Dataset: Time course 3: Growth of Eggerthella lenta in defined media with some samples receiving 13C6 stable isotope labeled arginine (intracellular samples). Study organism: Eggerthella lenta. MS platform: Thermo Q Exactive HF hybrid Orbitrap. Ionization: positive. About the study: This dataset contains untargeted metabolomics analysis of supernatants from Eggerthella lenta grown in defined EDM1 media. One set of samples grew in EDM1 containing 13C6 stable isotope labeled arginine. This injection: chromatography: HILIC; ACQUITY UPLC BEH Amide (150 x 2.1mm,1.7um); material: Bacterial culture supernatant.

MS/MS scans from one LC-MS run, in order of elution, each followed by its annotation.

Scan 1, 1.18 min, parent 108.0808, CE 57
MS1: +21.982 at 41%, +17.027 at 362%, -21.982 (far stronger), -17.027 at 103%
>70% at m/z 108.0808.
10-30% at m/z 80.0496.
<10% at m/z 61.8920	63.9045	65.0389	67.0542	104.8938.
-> The ion is C7H10N+. Estimated probability 1.00.
Peak assignments: m/z 108.0808 C7H10N+ precursor; m/z 80.0496 C5H6N+ (C2H4 lost); m/z 67.0542 C5H7+ (C2H3N lost); m/z 65.0389 C5H5+ (C2H5N lost)

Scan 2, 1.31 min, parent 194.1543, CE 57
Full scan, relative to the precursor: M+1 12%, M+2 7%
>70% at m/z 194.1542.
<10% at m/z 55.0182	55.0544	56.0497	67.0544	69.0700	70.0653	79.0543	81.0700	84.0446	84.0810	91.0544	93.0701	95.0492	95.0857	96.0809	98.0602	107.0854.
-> Ion C12H20NO+, likely [M+H]+ of C12H19NO; structure open. Estimated probability 0.86.
Possible structures for C12H19NO [M+H]+ (probability): 0.15 1-azatricyclo[7.3.1.05,13]tridecan-2-one, O=C1CCC2CCCC3CCCN1C32; 0.06 4-methyl-9-azatricyclo[7.3.0.03,5]dodecan-8-one, CC1C2CCC(=O)N3CCCC3CC12; 0.05 C=CCC1CCCC(=O)N2CCCC12; 0.74 not listed
Peak assignments: m/z 194.1542 C12H20NO+ precursor; m/z 107.0854 C8H11+ (C4H9NO lost); m/z 98.0602 C5H8NO+ (C7H12 lost); m/z 96.0809 C6H10N+ (C6H10O lost); m/z 95.0857 C7H11+ (C5H9NO lost); m/z 95.0492 C6H7O+ (C6H13N lost); m/z 93.0701 C7H9+ (C5H11NO lost); m/z 91.0544 C7H7+ (C5H13NO lost); m/z 84.0810 C5H10N+ (C7H10O lost); m/z 84.0446 C4H6NO+ (C8H14 lost); m/z 81.0700 C6H9+ (C6H11NO lost); m/z 79.0543 C6H7+ (C6H13NO lost); m/z 70.0653 C4H8N+ (C8H12O lost); m/z 69.0700 C5H9+ (C7H11NO lost); m/z 67.0544 C5H7+ (C7H13NO lost); m/z 56.0497 C3H6N+ (C9H14O lost); m/z 55.0544 C4H7+ (C8H13NO lost); m/z 55.0182 C3H3O+ (C9H17N lost)

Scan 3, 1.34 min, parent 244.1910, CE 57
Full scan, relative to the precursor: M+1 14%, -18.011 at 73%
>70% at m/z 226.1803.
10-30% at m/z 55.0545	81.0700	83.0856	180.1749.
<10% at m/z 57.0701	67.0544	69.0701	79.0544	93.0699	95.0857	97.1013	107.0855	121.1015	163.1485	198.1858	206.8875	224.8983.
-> Ion C13H26NO3+, likely [M+H]+ of C13H25NO3; structure open. Class: Fatty Acyls. Estimated probability 0.96.
Possible structures for C13H25NO3 [M+H]+ (probability): 0.21 13-amino-13-oxotridecanoic acid, NC(=O)CCCCCCCCCCCC(=O)O (in silico); 0.79 not listed
Peak assignments: m/z 226.1803 C13H24NO2+ (H2O lost); m/z 180.1749 C12H22N+ (CH2O2 + H2O lost); m/z 163.1485 C12H19+ (CH7NO3 lost); m/z 121.1015 C9H13+ (C4H13NO3 lost); m/z 107.0855 C8H11+ (C5H15NO3 lost); m/z 97.1013 C7H13+ (C6H13NO3 lost); m/z 95.0857 C7H11+ (C6H15NO3 lost); m/z 93.0699 C7H9+ (C6H17NO3 lost); m/z 83.0856 C6H11+ (C7H15NO3 lost); m/z 81.0700 C6H9+ (C7H17NO3 lost); m/z 79.0544 C6H7+ (C7H19NO3 lost); m/z 69.0701 C5H9+ (C8H17NO3 lost); m/z 67.0544 C5H7+ (C8H19NO3 lost); m/z 57.0701 C4H9+ (C9H17NO3 lost); m/z 55.0545 C4H7+ (C9H19NO3 lost)

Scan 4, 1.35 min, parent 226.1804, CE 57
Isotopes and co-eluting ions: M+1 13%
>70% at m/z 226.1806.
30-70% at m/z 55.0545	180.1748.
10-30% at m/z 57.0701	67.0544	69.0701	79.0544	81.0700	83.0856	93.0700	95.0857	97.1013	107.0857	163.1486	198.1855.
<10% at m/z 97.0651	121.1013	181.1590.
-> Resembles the [M+H-H2O]+ spectrum of FA 13:1;O2 (m/z 227.1642); the precursor differs by +HN -O. That gives C13H24NO2+. Reads as O replaced by NH (such as acid to amide). The formula is firmer than the structure. Co-elutes with 3, which gives this ion as a fragment: possibly formed in the source.
Peak assignments: m/z 226.1806 C13H24NO2+ precursor; m/z 181.1590 C12H21O+ (CH3NO lost); m/z 180.1748 C12H22N+ (CH2O2 lost); m/z 163.1486 C12H19+ (CH5NO2 lost); m/z 121.1013 C9H13+ (C4H11NO2 lost); m/z 107.0857 C8H11+ (C5H13NO2 lost); m/z 97.1013 C7H13+ (C6H11NO2 lost); m/z 97.0651 C6H9O+ (C7H15NO lost); m/z 95.0857 C7H11+ (C6H13NO2 lost); m/z 93.0700 C7H9+ (C6H15NO2 lost); m/z 83.0856 C6H11+ (C7H13NO2 lost); m/z 81.0700 C6H9+ (C7H15NO2 lost); m/z 79.0544 C6H7+ (C7H17NO2 lost); m/z 69.0701 C5H9+ (C8H15NO2 lost); m/z 67.0544 C5H7+ (C8H17NO2 lost); m/z 57.0701 C4H9+ (C9H15NO2 lost); m/z 55.0545 C4H7+ (C9H17NO2 lost)

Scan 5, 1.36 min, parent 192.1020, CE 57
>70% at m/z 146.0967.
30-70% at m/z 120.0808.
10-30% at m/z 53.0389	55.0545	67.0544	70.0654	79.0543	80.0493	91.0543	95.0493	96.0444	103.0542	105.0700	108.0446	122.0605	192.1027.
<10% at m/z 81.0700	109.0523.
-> The ion is C11H14NO2+. Estimated probability 0.99.
Peak assignments: m/z 192.1027 C11H14NO2+ precursor; m/z 146.0967 C10H12N+ (CH2O2 lost); m/z 122.0605 C7H8NO+ (C4H6O lost); m/z 120.0808 C8H10N+ (C3H4O2 lost); m/z 108.0446 C6H6NO+ (C5H8O lost); m/z 105.0700 C8H9+ (C3H5NO2 lost); m/z 103.0542 C8H7+ (C3H7NO2 lost); m/z 96.0444 C5H6NO+ (C6H8O lost); m/z 95.0493 C6H7O+ (C5H7NO lost); m/z 91.0543 C7H7+ (C4H7NO2 lost); m/z 81.0700 C6H9+ (C5H5NO2 lost); m/z 80.0493 C5H6N+ (C6H8O2 lost); m/z 79.0543 C6H7+ (C5H7NO2 lost); m/z 70.0654 C4H8N+ (C7H6O2 lost); m/z 67.0544 C5H7+ (C6H7NO2 lost); m/z 55.0545 C4H7+ (C7H7NO2 lost); m/z 53.0389 C4H5+ (C7H9NO2 lost)

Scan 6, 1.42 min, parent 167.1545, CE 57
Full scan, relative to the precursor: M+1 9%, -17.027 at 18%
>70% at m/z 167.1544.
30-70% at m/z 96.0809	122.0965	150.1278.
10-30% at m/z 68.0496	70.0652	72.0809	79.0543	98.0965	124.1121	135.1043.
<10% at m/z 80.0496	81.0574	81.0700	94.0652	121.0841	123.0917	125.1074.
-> The ion is C10H19N2+. Estimated probability 0.99.
Peak assignments: m/z 167.1544 C10H19N2+ precursor; m/z 150.1278 C10H16N+ (NH3 lost); m/z 135.1043 C9H13N+•; m/z 125.1074 C7H13N2+ (C3H6 lost); m/z 124.1121 C8H14N+ (C2H5N lost); m/z 123.0917 C7H11N2+ (C3H8 lost); m/z 122.0965 C8H12N+ (C2H7N lost); m/z 98.0965 C6H12N+ (C4H7N lost); m/z 96.0809 C6H10N+ (C4H9N lost); m/z 94.0652 C6H8N+ (C4H11N lost); m/z 81.0700 C6H9+ (C4H10N2 lost); m/z 80.0496 C5H6N+ (C5H13N lost); m/z 79.0543 C6H7+ (C4H12N2 lost); m/z 72.0809 C4H10N+ (C6H9N lost); m/z 70.0652 C4H8N+ (C6H11N lost); m/z 68.0496 C4H6N+ (C6H13N lost)

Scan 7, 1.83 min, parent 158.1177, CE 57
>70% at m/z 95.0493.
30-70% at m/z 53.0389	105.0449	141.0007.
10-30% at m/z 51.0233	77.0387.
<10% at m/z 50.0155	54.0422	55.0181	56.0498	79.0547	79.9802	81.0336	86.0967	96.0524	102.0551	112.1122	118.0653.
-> The ion is C8H16NO2+. Estimated probability 0.98.
Peak assignments: m/z 112.1122 C7H14N+ (CH2O2 lost); m/z 95.0493 C6H7O+ (C2H9NO lost); m/z 81.0336 C5H5O+ (C3H11NO lost); m/z 77.0387 C6H5+ (C2H11NO2 lost); m/z 53.0389 C4H5+ (C4H11NO2 lost); m/z 51.0233 C4H3+ (C4H13NO2 lost)

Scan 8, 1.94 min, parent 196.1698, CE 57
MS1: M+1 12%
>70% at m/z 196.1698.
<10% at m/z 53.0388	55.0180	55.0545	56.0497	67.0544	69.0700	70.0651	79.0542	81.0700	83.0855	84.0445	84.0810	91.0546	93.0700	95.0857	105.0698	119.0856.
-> Ion C12H22NO+, likely [M+H]+ of C12H21NO; structure open. Estimated probability 0.74.
Possible structures for C12H21NO [M+H]+ (probability): 0.16 5-[(E)-oct-1-enyl]pyrrolidin-2-one, CCCCCCC=CC1CCC(=O)N1; 0.84 not listed
Peak assignments: m/z 196.1698 C12H22NO+ precursor; m/z 119.0856 C9H11+ (C3H11NO lost); m/z 105.0698 C8H9+ (C4H13NO lost); m/z 95.0857 C7H11+ (C5H11NO lost); m/z 93.0700 C7H9+ (C5H13NO lost); m/z 91.0546 C7H7+ (C5H15NO lost); m/z 84.0810 C5H10N+ (C7H12O lost); m/z 84.0445 C4H6NO+ (C8H16 lost); m/z 83.0855 C6H11+ (C6H11NO lost); m/z 81.0700 C6H9+ (C6H13NO lost); m/z 79.0542 C6H7+ (C6H15NO lost); m/z 70.0651 C4H8N+ (C8H14O lost); m/z 69.0700 C5H9+ (C7H13NO lost); m/z 67.0544 C5H7+ (C7H15NO lost); m/z 56.0497 C3H6N+ (C9H16O lost); m/z 55.0545 C4H7+ (C8H15NO lost); m/z 55.0180 C3H3O+ (C9H19N lost); m/z 53.0388 C4H5+ (C8H17NO lost)

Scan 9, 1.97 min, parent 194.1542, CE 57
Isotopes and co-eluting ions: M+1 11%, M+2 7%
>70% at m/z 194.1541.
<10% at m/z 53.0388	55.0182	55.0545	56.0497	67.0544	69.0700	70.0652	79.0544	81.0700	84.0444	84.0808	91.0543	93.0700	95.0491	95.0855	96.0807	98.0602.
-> Ion C12H20NO+, likely [M+H]+ of C12H19NO; structure open. Estimated probability 0.86.
Possible structures for C12H19NO [M+H]+ (probability): 0.15 1-azatricyclo[7.3.1.05,13]tridecan-2-one, O=C1CCC2CCCC3CCCN1C32; 0.06 4-methyl-9-azatricyclo[7.3.0.03,5]dodecan-8-one, CC1C2CCC(=O)N3CCCC3CC12; 0.05 C=CCC1CCCC(=O)N2CCCC12; 0.74 not listed
Peak assignments: m/z 194.1541 C12H20NO+ precursor; m/z 98.0602 C5H8NO+ (C7H12 lost); m/z 96.0807 C6H10N+ (C6H10O lost); m/z 95.0855 C7H11+ (C5H9NO lost); m/z 95.0491 C6H7O+ (C6H13N lost); m/z 93.0700 C7H9+ (C5H11NO lost); m/z 91.0543 C7H7+ (C5H13NO lost); m/z 84.0808 C5H10N+ (C7H10O lost); m/z 84.0444 C4H6NO+ (C8H14 lost); m/z 81.0700 C6H9+ (C6H11NO lost); m/z 79.0544 C6H7+ (C6H13NO lost); m/z 70.0652 C4H8N+ (C8H12O lost); m/z 69.0700 C5H9+ (C7H11NO lost); m/z 67.0544 C5H7+ (C7H13NO lost); m/z 56.0497 C3H6N+ (C9H14O lost); m/z 55.0545 C4H7+ (C8H13NO lost); m/z 55.0182 C3H3O+ (C9H17N lost); m/z 53.0388 C4H5+ (C8H15NO lost)

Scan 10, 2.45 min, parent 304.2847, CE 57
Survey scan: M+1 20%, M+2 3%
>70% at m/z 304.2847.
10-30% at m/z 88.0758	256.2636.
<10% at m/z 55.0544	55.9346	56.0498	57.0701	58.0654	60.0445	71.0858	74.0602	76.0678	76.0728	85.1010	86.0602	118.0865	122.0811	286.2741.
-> The ion is C17H38NO3+. Estimated probability 0.98.
Peak assignments: m/z 304.2847 C17H38NO3+ precursor; m/z 286.2741 C17H36NO2+ (H2O lost); m/z 256.2636 C16H34NO+ (CH4O2 lost); m/z 122.0811 C4H12NO3+ (C13H26 lost); m/z 118.0865 C5H12NO2+ (C12H26O lost); m/z 88.0758 C4H10NO+; m/z 85.1010 C6H13+; m/z 74.0602 C3H8NO+; m/z 71.0858 C5H11+; m/z 60.0445 C2H6NO+; m/z 58.0654 C3H8N+; m/z 57.0701 C4H9+; m/z 56.0498 C3H6N+

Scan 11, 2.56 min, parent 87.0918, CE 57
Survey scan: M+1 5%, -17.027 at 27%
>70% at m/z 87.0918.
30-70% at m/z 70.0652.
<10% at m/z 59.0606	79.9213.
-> The ion is C4H11N2+. Estimated probability 1.00.
Peak assignments: m/z 87.0918 C4H11N2+ precursor; m/z 70.0652 C4H8N+ (NH3 lost); m/z 59.0606 C2H7N2+ (C2H4 lost)

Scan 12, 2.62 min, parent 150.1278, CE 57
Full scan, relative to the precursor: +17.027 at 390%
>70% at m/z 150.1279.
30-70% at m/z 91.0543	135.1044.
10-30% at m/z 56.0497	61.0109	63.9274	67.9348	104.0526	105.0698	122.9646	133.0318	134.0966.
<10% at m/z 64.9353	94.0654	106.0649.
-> The ion is C10H16N+. Estimated probability 1.00.
Peak assignments: m/z 150.1279 C10H16N+ precursor; m/z 135.1044 C9H13N+•; m/z 134.0966 C9H12N+ (CH4 lost); m/z 106.0649 C7H8N+ (C3H8 lost); m/z 105.0698 C8H9+ (C2H7N lost); m/z 94.0654 C6H8N+ (C4H8 lost); m/z 91.0543 C7H7+ (C3H9N lost); m/z 56.0497 C3H6N+ (C7H10 lost)

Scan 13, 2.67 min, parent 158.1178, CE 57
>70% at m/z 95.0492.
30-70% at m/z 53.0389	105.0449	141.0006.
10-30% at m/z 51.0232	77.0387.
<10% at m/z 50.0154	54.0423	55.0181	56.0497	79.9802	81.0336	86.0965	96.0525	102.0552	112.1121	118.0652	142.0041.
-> The ion is C8H16NO2+. Estimated probability 0.98.
Peak assignments: m/z 112.1121 C7H14N+ (CH2O2 lost); m/z 95.0492 C6H7O+ (C2H9NO lost); m/z 81.0336 C5H5O+ (C3H11NO lost); m/z 77.0387 C6H5+ (C2H11NO2 lost); m/z 53.0389 C4H5+ (C4H11NO2 lost); m/z 51.0232 C4H3+ (C4H13NO2 lost)

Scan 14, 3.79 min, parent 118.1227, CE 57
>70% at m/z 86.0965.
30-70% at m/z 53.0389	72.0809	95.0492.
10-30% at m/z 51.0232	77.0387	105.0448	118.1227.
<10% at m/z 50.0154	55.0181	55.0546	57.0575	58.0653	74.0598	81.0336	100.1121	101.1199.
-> The ion is C6H16NO+. Estimated probability 0.99.
Possible structures for C6H15NO [M+H]+ (probability): 0.21 N,N-diethylethanamine oxide, CC[N+]([O-])(CC)CC; 0.79 not listed
Peak assignments: m/z 118.1227 C6H16NO+ precursor; m/z 100.1121 C6H14N+ (H2O lost); m/z 86.0965 C5H12N+ (CH4O lost); m/z 72.0809 C4H10N+ (C2H6O lost); m/z 58.0653 C3H8N+ (C3H8O lost); m/z 55.0546 C4H7+ (C2H9NO lost); m/z 53.0389 C4H5+ (C2H11NO lost)

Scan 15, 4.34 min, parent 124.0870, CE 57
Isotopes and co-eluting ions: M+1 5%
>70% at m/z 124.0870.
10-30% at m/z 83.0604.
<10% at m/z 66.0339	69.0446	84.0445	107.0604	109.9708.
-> The ion is C6H10N3+. Estimated probability 0.99.
Peak assignments: m/z 124.0870 C6H10N3+ precursor; m/z 107.0604 C6H7N2+ (NH3 lost); m/z 83.0604 C4H7N2+ (C2H3N lost); m/z 69.0446 C3H5N2+ (C3H5N lost); m/z 66.0339 C4H4N+ (C2H6N2 lost)

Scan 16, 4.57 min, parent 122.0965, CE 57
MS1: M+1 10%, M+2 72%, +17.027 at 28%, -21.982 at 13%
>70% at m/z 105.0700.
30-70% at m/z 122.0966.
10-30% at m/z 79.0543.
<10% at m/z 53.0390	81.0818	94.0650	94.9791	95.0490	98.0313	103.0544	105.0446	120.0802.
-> The ion is C8H12N+. Class: Benzene and substituted derivatives. Estimated probability 1.00.
Peak assignments: m/z 122.0966 C8H12N+ precursor; m/z 105.0700 C8H9+ (NH3 lost); m/z 79.0543 C6H7+ (C2H5N lost); m/z 53.0390 C4H5+ (C4H7N lost)

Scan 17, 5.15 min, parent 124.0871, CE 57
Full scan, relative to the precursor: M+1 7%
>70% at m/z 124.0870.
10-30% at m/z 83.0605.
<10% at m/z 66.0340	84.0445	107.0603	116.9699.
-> The ion is C6H10N3+. Estimated probability 1.00.
Peak assignments: m/z 124.0870 C6H10N3+ precursor; m/z 107.0603 C6H7N2+ (NH3 lost); m/z 83.0605 C4H7N2+ (C2H3N lost); m/z 66.0340 C4H4N+ (C2H6N2 lost)

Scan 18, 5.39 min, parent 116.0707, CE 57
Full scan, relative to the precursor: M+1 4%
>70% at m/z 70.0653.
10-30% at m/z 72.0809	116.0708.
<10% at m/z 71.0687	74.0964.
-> Best structure, with high confidence: Proline, O=C(O)C1CCCN1 (C5H9NO2, [M+H]+). Class: Carboxylic acids and derivatives. Estimated probability 0.96.
Possible structures for C5H9NO2 [M+H]+ (probability): 0.96 Proline, O=C(O)C1CCCN1; 0.04 not listed
Peak assignments: m/z 116.0708 C5H10NO2+ precursor; m/z 72.0809 C4H10N+ (CO2 lost); m/z 70.0653 C4H8N+ pyrrolinium (proline/pyrrolidine immonium)

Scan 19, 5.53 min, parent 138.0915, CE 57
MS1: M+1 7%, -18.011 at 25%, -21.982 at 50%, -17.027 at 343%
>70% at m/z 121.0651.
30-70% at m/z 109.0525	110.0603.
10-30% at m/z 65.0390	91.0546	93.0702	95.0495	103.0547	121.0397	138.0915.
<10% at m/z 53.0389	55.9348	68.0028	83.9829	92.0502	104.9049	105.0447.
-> The ion is C8H12NO+. Estimated probability 1.00.
Peak assignments: m/z 138.0915 C8H12NO+ precursor; m/z 121.0651 C8H9O+ (NH3 lost); m/z 110.0603 C6H8NO+ (C2H4 lost); m/z 109.0525 C6H7NO+•; m/z 103.0547 C8H7+ (H2O + NH3 lost); m/z 95.0495 C6H7O+ (C2H5N lost); m/z 93.0702 C7H9+ (CH3NO lost); m/z 92.0502 C6H6N+ (C2H6O lost); m/z 91.0546 C7H7+ (CH5NO lost); m/z 65.0390 C5H5+ (C3H7NO lost); m/z 53.0389 C4H5+ (C4H7NO lost)

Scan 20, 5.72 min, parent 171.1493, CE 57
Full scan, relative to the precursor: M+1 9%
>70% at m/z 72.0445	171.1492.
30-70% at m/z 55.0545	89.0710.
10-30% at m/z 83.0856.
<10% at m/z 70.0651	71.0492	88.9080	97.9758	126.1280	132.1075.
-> Ion C9H19N2O+, likely [M+H]+ of C9H18N2O; structure open. Estimated probability 0.90.
Possible structures for C9H18N2O [M+H]+ (probability): 0.28 3-Cyclohexyl-1,1-dimethylurea, CN(C)C(=O)NC1CCCCC1; 0.72 not listed
Peak assignments: m/z 171.1492 C9H19N2O+ precursor; m/z 89.0710 C3H9N2O+ (C6H10 lost); m/z 83.0856 C6H11+ (C3H8N2O lost); m/z 72.0445 C3H6NO+ (C6H13N lost); m/z 55.0545 C4H7+ (C5H12N2O lost)

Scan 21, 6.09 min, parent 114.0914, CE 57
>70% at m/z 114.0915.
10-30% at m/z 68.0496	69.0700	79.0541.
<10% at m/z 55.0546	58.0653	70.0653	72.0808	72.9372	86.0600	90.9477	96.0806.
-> The ion is C6H12NO+. Estimated probability 1.00.
Peak assignments: m/z 114.0915 C6H12NO+ precursor; m/z 96.0806 C6H10N+ (H2O lost); m/z 86.0600 C4H8NO+ (C2H4 lost); m/z 79.0541 C6H7+ (H2O + NH3 lost); m/z 72.0808 C4H10N+ (C2H2O lost); m/z 70.0653 C4H8N+ (C2H4O lost); m/z 69.0700 C5H9+ (CH3NO lost); m/z 68.0496 C4H6N+ (C2H6O lost); m/z 58.0653 C3H8N+ (C3H4O lost); m/z 55.0546 C4H7+ (C2H5NO lost)

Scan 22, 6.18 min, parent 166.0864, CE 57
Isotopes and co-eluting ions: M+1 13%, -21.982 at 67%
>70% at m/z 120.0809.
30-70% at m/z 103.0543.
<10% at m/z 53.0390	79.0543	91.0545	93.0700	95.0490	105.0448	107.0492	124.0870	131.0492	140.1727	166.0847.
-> [M+H]+, C9H11NO2, NC(Cc1ccccc1)C(=O)O, Phenylalanine [level 2] Regioisomers cannot be ruled out by MS2.
Peak assignments: m/z 166.0847 C9H12NO2+ precursor; m/z 120.0809 C8H10N+ phenylalanine immonium; m/z 107.0492 C7H7O+ (C2H5NO lost); m/z 103.0543 C8H7+ (CH5NO2 lost); m/z 95.0490 C6H7O+ (C3H5NO lost); m/z 93.0700 C7H9+ from *Cc1ccccc1; m/z 91.0545 C7H7+ benzyl/tropylium; m/z 79.0543 C6H7+ from *c1ccccc1; m/z 53.0390 C4H5+ (C5H7NO2 lost)

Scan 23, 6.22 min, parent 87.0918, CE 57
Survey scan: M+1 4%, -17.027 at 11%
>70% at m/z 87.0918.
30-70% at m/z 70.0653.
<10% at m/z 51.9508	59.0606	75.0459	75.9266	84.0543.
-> Ion C4H11N2+, likely [M+H]+ of C4H10N2; structure open. Estimated probability 0.95.
Possible structures for C4H10N2 [M+H]+ (probability): 0.35 Piperazine, C1CNCCN1; 0.20 pyrrolidin-3-amine, NC1CCNC1; 0.45 not listed
Peak assignments: m/z 87.0918 C4H11N2+ precursor; m/z 70.0653 C4H8N+ (NH3 lost); m/z 59.0606 C2H7N2+ (C2H4 lost)

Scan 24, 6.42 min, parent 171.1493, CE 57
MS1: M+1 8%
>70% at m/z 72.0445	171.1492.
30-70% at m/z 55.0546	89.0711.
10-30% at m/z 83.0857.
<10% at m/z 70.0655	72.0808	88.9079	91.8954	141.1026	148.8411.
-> Ion C9H19N2O+, likely [M+H]+ of C9H18N2O; structure open. Estimated probability 0.89.
Possible structures for C9H18N2O [M+H]+ (probability): 0.28 3-Cyclohexyl-1,1-dimethylurea, CN(C)C(=O)NC1CCCCC1; 0.72 not listed
Peak assignments: m/z 171.1492 C9H19N2O+ precursor; m/z 89.0711 C3H9N2O+ (C6H10 lost); m/z 83.0857 C6H11+ (C3H8N2O lost); m/z 72.0445 C3H6NO+ (C6H13N lost); m/z 55.0546 C4H7+ (C5H12N2O lost)

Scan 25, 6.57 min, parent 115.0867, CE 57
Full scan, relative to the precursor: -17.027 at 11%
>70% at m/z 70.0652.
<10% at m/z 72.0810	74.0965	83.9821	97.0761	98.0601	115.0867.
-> The ion is C5H11N2O+. Class: Carboxylic acids and derivatives. Estimated probability 1.00.
Possible structures (probability): 0.34 3-aminopiperidin-2-one, NC1CCCNC1=O as [M+H]+; 0.28 Ornithine, NCCCC(N)C(=O)O as [M+H-H2O]+; 0.07 prolinamide, NC(=O)C1CCCN1 as [M+H]+; 0.31 not listed
Peak assignments: m/z 115.0867 C5H11N2O+ precursor; m/z 97.0761 C5H9N2+ (H2O lost); m/z 70.0652 C4H8N+ (CH3NO lost)

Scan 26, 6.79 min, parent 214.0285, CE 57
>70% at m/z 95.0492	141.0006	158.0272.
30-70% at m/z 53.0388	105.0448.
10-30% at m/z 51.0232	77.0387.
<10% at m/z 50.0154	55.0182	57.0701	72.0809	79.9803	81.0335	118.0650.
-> Ion C7H8N3O3S+, likely [M+H]+ of C7H7N3O3S; structure open. Estimated probability 0.93.
Possible structures for C7H7N3O3S [M+H]+ (probability): 0.09 N=NC(=O)NS(=O)(=O)c1ccccc1 (in silico); 0.07 benzenesulfonyliminourea, NC(=O)N=NS(=O)(=O)c1ccccc1; 0.84 not listed
Peak assignments: m/z 158.0272 C6H8NO2S+ (CN2O lost); m/z 141.0006 C6H5O2S+ (CH3N3O lost); m/z 105.0448 C6H5N2+ (CH3NO3S lost); m/z 95.0492 C6H7O+ (CHN3O2S lost); m/z 81.0335 C5H5O+ (C2H3N3O2S lost); m/z 77.0387 C6H5+ (CH3N3O3S lost); m/z 53.0388 C4H5+ (C3H3N3O3S lost); m/z 51.0232 C4H3+ (C3H5N3O3S lost)

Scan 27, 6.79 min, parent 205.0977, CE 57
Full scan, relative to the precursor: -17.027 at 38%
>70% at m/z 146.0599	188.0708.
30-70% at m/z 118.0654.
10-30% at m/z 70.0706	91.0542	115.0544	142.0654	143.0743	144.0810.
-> Neutral formula C11H12N2O2 ([M+H]+); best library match Tryptophan, SMILES NC(Cc1c[nH]c2ccccc12)C(=O)O.
Peak assignments: m/z 188.0708 C11H10NO2+ (NH3 lost); m/z 146.0599 C9H8NO+ (C2H5NO lost); m/z 144.0810 C10H10N+ (CH3NO2 lost); m/z 142.0654 C10H8N+ (CH5NO2 lost); m/z 118.0654 C8H8N+ from *c1c[nH]c2ccccc12; m/z 115.0544 C9H7+ (C2H6N2O2 lost); m/z 91.0542 C7H7+ (C4H6N2O2 lost)

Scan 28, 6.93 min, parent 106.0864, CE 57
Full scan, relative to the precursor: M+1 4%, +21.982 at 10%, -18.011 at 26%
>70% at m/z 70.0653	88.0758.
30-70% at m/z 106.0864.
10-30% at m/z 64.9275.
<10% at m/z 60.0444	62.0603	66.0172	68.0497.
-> Neutral formula C4H11NO2 ([M+H]+); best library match Diethanolamine, SMILES N(CCO)CCO.
Peak assignments: m/z 106.0864 C4H12NO2+ precursor; m/z 88.0758 C4H10NO+ (H2O lost); m/z 70.0653 C4H8N+ (2 H2O lost); m/z 62.0603 C2H8NO+ (C2H4O lost)

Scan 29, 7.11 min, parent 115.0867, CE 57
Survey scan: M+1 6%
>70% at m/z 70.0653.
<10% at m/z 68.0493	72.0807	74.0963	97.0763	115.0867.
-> The ion is C5H11N2O+. Estimated probability 1.00.
Possible structures (probability): 0.34 3-aminopiperidin-2-one, NC1CCCNC1=O as [M+H]+; 0.28 Ornithine, NCCCC(N)C(=O)O as [M+H-H2O]+; 0.07 prolinamide, NC(=O)C1CCCN1 as [M+H]+; 0.31 not listed
Peak assignments: m/z 115.0867 C5H11N2O+ precursor; m/z 97.0763 C5H9N2+ (H2O lost); m/z 70.0653 C4H8N+ (CH3NO lost)
